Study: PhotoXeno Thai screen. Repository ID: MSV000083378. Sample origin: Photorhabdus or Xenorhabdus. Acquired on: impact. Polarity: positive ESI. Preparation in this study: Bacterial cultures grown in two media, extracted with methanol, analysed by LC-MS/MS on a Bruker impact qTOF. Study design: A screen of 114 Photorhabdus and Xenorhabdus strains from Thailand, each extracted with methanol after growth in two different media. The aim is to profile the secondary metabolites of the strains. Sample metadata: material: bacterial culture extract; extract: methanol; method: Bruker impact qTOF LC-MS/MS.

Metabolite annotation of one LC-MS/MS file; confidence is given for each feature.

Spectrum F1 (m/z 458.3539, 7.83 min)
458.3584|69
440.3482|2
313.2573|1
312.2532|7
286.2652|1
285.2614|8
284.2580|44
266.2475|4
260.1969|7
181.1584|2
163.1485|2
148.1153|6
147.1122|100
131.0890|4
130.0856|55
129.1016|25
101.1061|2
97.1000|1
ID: Likely formula C24H47N3O5 ([M+H]+, ion C24H48N3O5+). Estimated probability 0.97.
Fragment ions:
- 130.0856 = C6H12NO2+
- 147.1122 = C6H15N2O2+
- 260.1969 = C12H26N3O3+
- 266.2475 = C17H32NO+
- 284.2580 = C17H34NO2+
- 312.2532 = C18H34NO3+
- 458.3584 = precursor
Candidates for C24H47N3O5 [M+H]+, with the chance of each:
- CCCCCCCCCC(O)CC(=O)NC(C(=O)NC(CCCCN)C(=O)O)C(C)CC (in silico): 0.09
- CCCCCCCCCC(O)CC(=O)NC(CC(C)C)C(=O)NC(CCCCN)C(=O)O (in silico): 0.06
- something else: 0.85

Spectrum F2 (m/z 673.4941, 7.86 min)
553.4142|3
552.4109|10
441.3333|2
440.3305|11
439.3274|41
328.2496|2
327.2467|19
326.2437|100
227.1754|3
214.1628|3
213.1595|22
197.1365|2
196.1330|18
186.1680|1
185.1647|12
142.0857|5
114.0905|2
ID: Likely formula C37H64N6O5 ([M+H]+, ion C37H65N6O5+). Class: Carboxylic acids and derivatives. Estimated probability 0.98.
Fragment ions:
- 142.0857 = C7H12NO2+
- 185.1647 = C10H21N2O+
- 196.1330 = C11H18NO2+
- 213.1595 = C11H21N2O2+
Candidates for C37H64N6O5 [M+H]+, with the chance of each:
- CNC(C(=O)NC(C(=O)N(C)C(C(=O)N(C)C(C(=O)N(C)C(C(=O)NCCc1ccccc1)C(C)C)C(C)C)C(C)C)C(C)C)C(C)C: 0.50
- something else: 0.50

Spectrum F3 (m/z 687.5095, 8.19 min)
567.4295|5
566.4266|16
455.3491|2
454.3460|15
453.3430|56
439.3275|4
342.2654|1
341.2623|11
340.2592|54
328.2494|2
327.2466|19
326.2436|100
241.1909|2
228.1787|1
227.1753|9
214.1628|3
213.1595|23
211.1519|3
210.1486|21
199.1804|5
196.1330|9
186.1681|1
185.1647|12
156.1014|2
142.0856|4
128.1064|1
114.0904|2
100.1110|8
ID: Likely formula C38H66N6O5 ([M+H]+, ion C38H67N6O5+). Class: Carboxylic acids and derivatives. Estimated probability 0.96.
Fragment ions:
- 100.1110 = C6H14N+
- 142.0856 = C7H12NO2+
- 185.1647 = C10H21N2O+
- 196.1330 = C11H18NO2+
- 199.1804 = C11H23N2O+
- 210.1486 = C12H20NO2+
- 213.1595 = C11H21N2O2+
- 227.1753 = C12H23N2O2+
Candidates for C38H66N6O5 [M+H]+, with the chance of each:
- CNC(C(=O)NC(C(=O)N(C)C(C(=O)N(C)C(C(=O)N(C)C(CC(C)C)C(=O)NCCc1ccccc1)C(C)C)C(C)C)C(C)C)C(C)C (in silico): 0.08
- CNC(CC(C)C)C(=O)N(C)C(C(=O)NC(C(=O)N(C)C(C(=O)N(C)C(C(=O)NCCc1ccccc1)C(C)C)C(C)C)C(C)C)C(C)C: 0.05
- CNC(CC(C)C)C(=O)NC(C(=O)N(C)C(C(=O)N(C)C(C(=O)N(C)C(C(=O)NCCc1ccccc1)C(C)C)C(C)C)C(C)C)C(C)C: 0.05
- something else: 0.82

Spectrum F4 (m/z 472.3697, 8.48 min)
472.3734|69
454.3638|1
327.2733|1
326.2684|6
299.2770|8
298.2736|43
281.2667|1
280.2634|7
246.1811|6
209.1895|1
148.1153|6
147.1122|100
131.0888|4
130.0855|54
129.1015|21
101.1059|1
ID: Likely formula C25H49N3O5 ([M+H]+, ion C25H50N3O5+). Class: Polypeptides. Estimated probability 0.99.
Fragment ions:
- 130.0855 = C6H12NO2+
- 147.1122 = C6H15N2O2+
- 280.2634 = C18H34NO+
- 298.2736 = C18H36NO2+
- 326.2684 = C19H36NO3+
- 472.3734 = precursor

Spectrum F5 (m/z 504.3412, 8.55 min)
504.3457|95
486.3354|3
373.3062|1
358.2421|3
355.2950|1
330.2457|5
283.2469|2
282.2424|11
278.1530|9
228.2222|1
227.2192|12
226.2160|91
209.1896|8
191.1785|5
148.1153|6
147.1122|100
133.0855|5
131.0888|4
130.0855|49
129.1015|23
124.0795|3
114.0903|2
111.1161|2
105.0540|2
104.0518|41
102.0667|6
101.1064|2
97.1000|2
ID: Likely formula C25H49N3O5S ([M+H]+, ion C25H50N3O5S+). Class: Polypeptides. Estimated probability 0.99.
Fragment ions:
- 104.0518 = C4H10NS+
- 130.0855 = C6H12NO2+
- 147.1122 = C6H15N2O2+
- 191.1785 = C14H23+
- 209.1896 = C14H25O+
- 226.2160 = C14H28NO+
- 278.1530 = C11H24N3O3S+
- 282.2424 = C17H32NO2+
- 330.2457 = C18H36NO2S+
- 504.3457 = precursor
Candidates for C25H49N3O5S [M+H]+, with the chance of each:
- CCCCCCCCCCCC(O)CC(=O)NC(CCSC)C(=O)NC(CCCCN)C(=O)O (in silico): 0.21
- something else: 0.79

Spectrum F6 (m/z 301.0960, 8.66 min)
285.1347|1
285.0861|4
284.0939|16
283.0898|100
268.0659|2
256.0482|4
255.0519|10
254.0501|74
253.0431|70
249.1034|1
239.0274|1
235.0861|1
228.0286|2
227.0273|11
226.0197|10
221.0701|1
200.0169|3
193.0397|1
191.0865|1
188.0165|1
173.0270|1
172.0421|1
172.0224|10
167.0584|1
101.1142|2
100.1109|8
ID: Likely formula C16H16N2O2S ([M+H]+, ion C16H17N2O2S+). Estimated probability 0.94.
Fragment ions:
- 172.0224 = C10H6NS+
- 227.0273 = C12H7N2OS+ (C4H10O lost)
- 253.0431 = C14H9N2OS+ (C2H8O lost)
- 283.0898 = C16H15N2OS+ (H2O lost)

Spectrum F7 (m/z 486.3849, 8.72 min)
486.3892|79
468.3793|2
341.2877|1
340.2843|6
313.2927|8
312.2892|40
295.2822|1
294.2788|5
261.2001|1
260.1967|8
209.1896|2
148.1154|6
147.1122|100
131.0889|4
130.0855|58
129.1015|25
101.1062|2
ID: Likely formula C26H51N3O5 ([M+H]+, ion C26H52N3O5+). Class: Polypeptides. Estimated probability 1.00.
Fragment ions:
- 130.0855 = C6H12NO2+
- 147.1122 = C6H15N2O2+
- 294.2788 = C19H36NO+
- 312.2892 = C19H38NO2+
- 340.2843 = C20H38NO3+
- 486.3892 = precursor
Candidates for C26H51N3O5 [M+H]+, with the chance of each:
- CCCCCCCCCCCC(O)CC(=O)NC(C(=O)NC(CCCCN)C(=O)O)C(C)CC (in silico): 0.09
- CCCCCCCCCCCC(O)CC(=O)NC(CC(C)C)C(=O)NC(CCCCN)C(=O)O (in silico): 0.04
- something else: 0.87

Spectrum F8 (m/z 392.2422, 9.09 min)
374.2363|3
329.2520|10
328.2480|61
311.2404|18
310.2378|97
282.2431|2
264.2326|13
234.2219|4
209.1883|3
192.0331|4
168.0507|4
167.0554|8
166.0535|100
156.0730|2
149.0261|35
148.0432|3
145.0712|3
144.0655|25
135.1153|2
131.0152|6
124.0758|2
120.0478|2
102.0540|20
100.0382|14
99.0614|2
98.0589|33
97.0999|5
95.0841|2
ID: Likely formula C19H37NO5S ([M+H]+, ion C19H38NO5S+). Class: Carboxylic acids and derivatives. Estimated probability 1.00.
Fragment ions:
- 97.0999 = C7H13+
- 98.0589 = C5H8NO+
- 100.0382 = C4H6NO2+
- 102.0540 = C4H8NO2+
- 131.0152 = C5H7O2S+
- 144.0655 = C6H10NO3+
- 149.0261 = C5H9O3S+
- 166.0535 = C5H12NO3S+
- 264.2326 = C17H30NO+
- 310.2378 = C18H32NO3+ (CH6O2S lost)
- 328.2480 = C18H34NO4+ (CH4OS lost)
Candidates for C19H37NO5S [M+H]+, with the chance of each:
- CCCCCCCCCCCC(O)CC(=O)NC(CCS(C)=O)C(=O)O (in silico): 0.21
- something else: 0.79

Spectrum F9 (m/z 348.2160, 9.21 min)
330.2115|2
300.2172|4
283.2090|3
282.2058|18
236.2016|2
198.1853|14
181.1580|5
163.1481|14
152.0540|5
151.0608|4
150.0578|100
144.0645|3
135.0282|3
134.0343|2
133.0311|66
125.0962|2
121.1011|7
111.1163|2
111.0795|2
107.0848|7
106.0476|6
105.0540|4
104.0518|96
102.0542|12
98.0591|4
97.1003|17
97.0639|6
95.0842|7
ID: Level 3: related to the [M+H]+ ion of 3-hydroxydecanoyl methionine, CCCCCCCC(O)CC(=O)NC(CCSC)C(=O)O, with +C2H4 (+28.0313 Da). Likely C17H33NO4S, observed as [M+H]+. Likely change: C2H4 more (chain two carbons longer, or two methyls). The link is tentative.
Fragment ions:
- 95.0842 = C7H11+
- 97.0639 = C6H9O+
- 97.1003 = C7H13+
- 98.0591 = C5H8NO+
- 102.0542 = C4H8NO2+
- 104.0518 = C4H10NS+
- 107.0848 = C8H11+
- 111.0795 = C7H11O+
- 111.1163 = C8H15+
- 121.1011 = C9H13+
- 125.0962 = C8H13O+
- 133.0311 = C5H9O2S+
- 144.0645 = C6H10NO3+
- 150.0578 = C5H12NO2S+
- 163.1481 = C12H19+
- 181.1580 = C12H21O+
- 198.1853 = C12H24NO+
- 236.2016 = C15H26NO+
- 282.2058 = C16H28NO3+ (CH6OS lost)
- 300.2172 = C16H30NO4+ (CH4S lost)

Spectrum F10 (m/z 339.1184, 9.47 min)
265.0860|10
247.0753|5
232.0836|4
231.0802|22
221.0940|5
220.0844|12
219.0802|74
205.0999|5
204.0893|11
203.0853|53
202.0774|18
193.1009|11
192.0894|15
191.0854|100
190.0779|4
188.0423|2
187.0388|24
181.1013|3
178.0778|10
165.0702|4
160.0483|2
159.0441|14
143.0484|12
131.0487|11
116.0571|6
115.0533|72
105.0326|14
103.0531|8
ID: Likely formula C20H18O5 ([M+H]+, ion C20H19O5+). Estimated probability 0.93.
Fragment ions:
- 103.0531 = C8H7+
- 105.0326 = C7H5O+
- 115.0533 = C9H7+
- 131.0487 = C9H7O+
- 143.0484 = C10H7O+
- 159.0441 = C10H7O2+
- 187.0388 = C11H7O3+
- 191.0854 = C15H11+
- 193.1009 = C15H13+
- 203.0853 = C16H11+
- 205.0999 = C16H13+
- 219.0802 = C16H11O+
- 221.0940 = C16H13O+
- 231.0802 = C17H11O+
- 247.0753 = C17H11O2+ (C3H8O3 lost)
- 265.0860 = C17H13O3+ (C3H6O2 lost)

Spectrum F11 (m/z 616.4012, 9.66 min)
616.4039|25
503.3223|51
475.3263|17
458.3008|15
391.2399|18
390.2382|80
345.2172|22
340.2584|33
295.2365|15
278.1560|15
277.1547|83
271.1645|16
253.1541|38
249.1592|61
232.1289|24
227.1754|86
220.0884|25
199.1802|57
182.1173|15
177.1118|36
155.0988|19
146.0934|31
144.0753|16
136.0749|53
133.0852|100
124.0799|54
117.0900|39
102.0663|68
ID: Likely formula C33H53N5O6 ([M+H]+, ion C33H54N5O6+). Class: Carboxylic acids and derivatives. Estimated probability 0.92.
Fragment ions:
- 102.0663 = C3H8N3O+
- 117.0900 = C6H13O2+
- 136.0749 = C8H10NO+
- 144.0753 = C5H10N3O2+
- 182.1173 = C10H16NO2+
- 199.1802 = C11H23N2O+
- 227.1754 = C12H23N2O2+
- 232.1289 = C9H18N3O4+
- 249.1592 = C14H21N2O2+
- 253.1541 = C13H21N2O3+
- 295.2365 = C17H31N2O2+
- 345.2172 = C20H29N2O3+
- 390.2382 = C21H32N3O4+
- 616.4039 = precursor

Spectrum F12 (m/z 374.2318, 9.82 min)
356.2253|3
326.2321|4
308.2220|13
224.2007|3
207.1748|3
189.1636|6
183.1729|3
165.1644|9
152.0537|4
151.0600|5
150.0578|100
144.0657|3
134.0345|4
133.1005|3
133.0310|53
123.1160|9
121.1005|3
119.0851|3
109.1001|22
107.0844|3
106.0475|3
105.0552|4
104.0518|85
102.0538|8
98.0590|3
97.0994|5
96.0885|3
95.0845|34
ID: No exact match. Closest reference: 3-hydroxylauroyl methionine, CCCCCCCCCC(O)CC(=O)NC(CCSC)C(=O)O ([M+H]+ 348.2203), shifted by +26.0157 (+C2H2). So [M+H]+ of C19H35NO4S. Most simply C2H2 more (two carbons and a double bond), position undetermined. The formula is firmer than the structure.
Fragment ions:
- 95.0845 = C7H11+
- 97.0994 = C7H13+
- 98.0590 = C5H8NO+
- 102.0538 = C4H8NO2+
- 104.0518 = C4H10NS+
- 107.0844 = C8H11+
- 109.1001 = C8H13+
- 119.0851 = C9H11+
- 121.1005 = C9H13+
- 123.1160 = C9H15+
- 133.0310 = C5H9O2S+
- 133.1005 = C10H13+
- 144.0657 = C6H10NO3+
- 150.0578 = C5H12NO2S+
- 189.1636 = C14H21+
- 207.1748 = C14H23O+
- 224.2007 = C14H26NO+
- 326.2321 = C18H32NO4+ (CH4S lost)
- 356.2253 = C19H34NO3S+ (H2O lost)

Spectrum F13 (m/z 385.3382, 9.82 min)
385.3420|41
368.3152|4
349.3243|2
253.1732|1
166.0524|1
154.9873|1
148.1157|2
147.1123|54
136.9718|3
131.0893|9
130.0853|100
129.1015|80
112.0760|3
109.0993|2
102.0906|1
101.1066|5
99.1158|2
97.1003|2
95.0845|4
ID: The ion is C22H45N2O3+. Class: Carboxylic acids and derivatives. Estimated probability 1.00.
Fragment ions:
- 95.0845 = C7H11+
- 101.1066 = C5H13N2+
- 130.0853 = C6H12NO2+
- 147.1123 = C6H15N2O2+
- 385.3420 = precursor

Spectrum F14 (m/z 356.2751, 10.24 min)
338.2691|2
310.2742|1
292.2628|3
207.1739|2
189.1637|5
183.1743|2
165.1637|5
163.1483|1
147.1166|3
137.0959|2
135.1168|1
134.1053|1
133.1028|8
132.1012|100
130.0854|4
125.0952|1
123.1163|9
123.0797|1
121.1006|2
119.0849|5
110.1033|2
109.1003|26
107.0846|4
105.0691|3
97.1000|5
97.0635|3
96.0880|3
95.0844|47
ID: Likely formula C20H37NO4 ([M+H]+, ion C20H38NO4+). Class: Carboxylic acids and derivatives. Estimated probability 0.96.
Fragment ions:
- 95.0844 = C7H11+
- 97.1000 = C7H13+
- 107.0846 = C8H11+
- 109.1003 = C8H13+
- 119.0849 = C9H11+
- 123.1163 = C9H15+
- 130.0854 = C6H12NO2+
- 132.1012 = C6H14NO2+
- 165.1637 = C12H21+
- 189.1637 = C14H21+

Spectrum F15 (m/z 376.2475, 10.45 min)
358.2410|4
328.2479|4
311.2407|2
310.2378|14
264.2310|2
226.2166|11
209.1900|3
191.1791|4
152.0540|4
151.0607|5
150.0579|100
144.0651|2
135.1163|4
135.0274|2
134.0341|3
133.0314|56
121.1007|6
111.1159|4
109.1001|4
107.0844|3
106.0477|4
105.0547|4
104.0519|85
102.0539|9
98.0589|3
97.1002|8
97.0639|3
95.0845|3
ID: Level 3: related to FA 14:1 amide of methionine, with +H2O (+18.0106 Da). That gives C19H38NO4S+. Likely change: water added: a hydrated form, or a less dehydrated ion of the same compound.
Fragment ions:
- 95.0845 = C7H11+
- 97.0639 = C6H9O+
- 97.1002 = C7H13+
- 102.0539 = C4H8NO2+
- 104.0519 = C4H10NS+
- 106.0477 = C3H8NO3+
- 107.0844 = C8H11+
- 109.1001 = C8H13+
- 111.1159 = C8H15+
- 121.1007 = C9H13+
- 133.0314 = C5H9O2S+
- 135.0274 = C8H7S+
- 135.1163 = C10H15+
- 150.0579 = C5H12NO2S+
- 191.1791 = C14H23+
- 209.1900 = C14H25O+
- 264.2310 = C17H30NO+
- 310.2378 = C18H32NO3+ (CH6OS lost)
- 328.2479 = C18H34NO4+ (CH4S lost)

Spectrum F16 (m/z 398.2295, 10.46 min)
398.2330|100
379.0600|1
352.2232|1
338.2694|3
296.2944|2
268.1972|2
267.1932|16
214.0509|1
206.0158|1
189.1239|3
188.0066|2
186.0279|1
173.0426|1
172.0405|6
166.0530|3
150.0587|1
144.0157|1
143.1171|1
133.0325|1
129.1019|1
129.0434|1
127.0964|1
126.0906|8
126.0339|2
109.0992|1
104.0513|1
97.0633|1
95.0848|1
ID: Likely formula C19H37NO4S ([M+Na]+, ion C19H37NNaO4S+). Class: Carboxylic acids and derivatives. Estimated probability 0.94.
Fragment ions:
- 95.0848 = C7H11+
- 104.0513 = C4H10NS+
- 126.0906 = C7H12NO+
- 133.0325 = C5H9O2S+
- 150.0587 = C5H12NO2S+
- 166.0530 = C5H12NO3S+
- 189.1239 = C11H18NaO+
- 398.2330 = precursor
Candidates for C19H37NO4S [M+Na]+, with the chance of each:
- 3-hydroxytetradecanoyl methionine, CCCCCCCCCCCC(O)CC(=O)NC(CCSC)C(=O)O (in silico): 0.17
- something else: 0.83

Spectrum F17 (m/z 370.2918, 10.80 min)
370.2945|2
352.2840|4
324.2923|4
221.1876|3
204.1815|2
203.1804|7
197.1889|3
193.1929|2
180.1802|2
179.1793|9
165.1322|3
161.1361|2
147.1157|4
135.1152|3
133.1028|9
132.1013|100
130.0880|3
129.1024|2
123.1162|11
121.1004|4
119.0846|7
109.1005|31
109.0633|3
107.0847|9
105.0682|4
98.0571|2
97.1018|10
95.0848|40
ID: Tentative composition C21H40NO4+. Class: Carboxylic acids and derivatives. Estimated probability 0.80.
Fragment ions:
- 95.0848 = C7H11+
- 97.1018 = C7H13+
- 107.0847 = C8H11+
- 109.1005 = C8H13+
- 119.0846 = C9H11+
- 121.1004 = C9H13+
- 123.1162 = C9H15+
- 132.1013 = C6H14NO2+
- 179.1793 = C13H23+
- 203.1804 = C15H23+
- 352.2840 = C21H38NO3+ (H2O lost)
- 370.2945 = precursor

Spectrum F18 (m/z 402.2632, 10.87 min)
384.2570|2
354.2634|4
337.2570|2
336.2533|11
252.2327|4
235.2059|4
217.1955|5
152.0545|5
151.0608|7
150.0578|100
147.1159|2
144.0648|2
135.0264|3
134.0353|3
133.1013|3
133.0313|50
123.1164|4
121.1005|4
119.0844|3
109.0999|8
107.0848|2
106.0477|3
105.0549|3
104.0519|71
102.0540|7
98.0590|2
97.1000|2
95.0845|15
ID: Level 3: related to the [M+H]+ ion of 3-hydroxytetradecanoyl methionine, CCCCCCCCCCCC(O)CC(=O)NC(CCSC)C(=O)O, with +C2H2 (+26.0157 Da). That gives C21H39NO4S ([M+H]+). Reads as C2H2 more (two carbons and a double bond). The link is tentative.
Fragment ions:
- 95.0845 = C7H11+
- 97.1000 = C7H13+
- 98.0590 = C5H8NO+
- 102.0540 = C4H8NO2+
- 104.0519 = C4H10NS+
- 107.0848 = C8H11+
- 109.0999 = C8H13+
- 119.0844 = C9H11+
- 121.1005 = C9H13+
- 123.1164 = C9H15+
- 133.0313 = C5H9O2S+
- 133.1013 = C10H13+
- 144.0648 = C6H10NO3+
- 147.1159 = C11H15+
- 150.0578 = C5H12NO2S+
- 235.2059 = C16H27O+
- 252.2327 = C16H30NO+
- 354.2634 = C20H36NO4+ (CH4S lost)
- 384.2570 = C21H38NO3S+ (H2O lost)

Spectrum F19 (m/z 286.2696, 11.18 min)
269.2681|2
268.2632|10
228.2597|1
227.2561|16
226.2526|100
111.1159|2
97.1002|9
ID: Likely formula C17H35NO2 ([M+H]+, ion C17H36NO2+). Estimated probability 0.99.
Fragment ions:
- 97.1002 = C7H13+
- 226.2526 = C15H32N+ (C2H4O2 lost)
- 268.2632 = C17H34NO+ (H2O lost)

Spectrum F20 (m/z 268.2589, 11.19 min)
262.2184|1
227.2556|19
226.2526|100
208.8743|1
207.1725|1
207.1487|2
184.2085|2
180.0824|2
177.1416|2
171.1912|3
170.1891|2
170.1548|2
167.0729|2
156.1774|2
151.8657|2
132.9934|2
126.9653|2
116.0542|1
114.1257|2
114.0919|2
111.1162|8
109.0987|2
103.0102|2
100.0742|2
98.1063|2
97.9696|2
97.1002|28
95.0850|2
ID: The ion is C17H34NO+. Estimated probability 0.97.
Fragment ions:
- 97.1002 = C7H13+
- 111.1162 = C8H15+
- 226.2526 = C15H32N+ (C2H2O lost)
Candidates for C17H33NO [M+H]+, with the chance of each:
- CCCCC=CCCCCCCCCCNC(C)=O (in silico): 0.17
- something else: 0.83
